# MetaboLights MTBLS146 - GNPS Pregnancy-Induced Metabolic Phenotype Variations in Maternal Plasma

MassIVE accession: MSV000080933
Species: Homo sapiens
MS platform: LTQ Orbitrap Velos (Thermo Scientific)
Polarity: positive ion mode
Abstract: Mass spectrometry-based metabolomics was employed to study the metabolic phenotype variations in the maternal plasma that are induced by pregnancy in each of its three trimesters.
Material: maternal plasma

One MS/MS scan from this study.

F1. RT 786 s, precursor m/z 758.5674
- 496.3719 [100] C25H55NO6P+
- 502.3380 [71]
- 478.3684 [41] C25H53NO5P+
- 497.3755 [29]
- 503.3408 [24]
- 575.5509 [23] C35H76O3P+
- 520.3135 [17]
- 576.5588 [10]
- 479.3735 [10]
- 521.3507 [7]
- 504.3264 [7]
- 498.3497 [4]
- 699.5555 [3]
- 698.5880 [3]
- 574.5699 [2]
- 422.4675 [2]
- 577.5677 [2]

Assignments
F1 (758.5674): Composition C42H81NO8P+; not identified further.
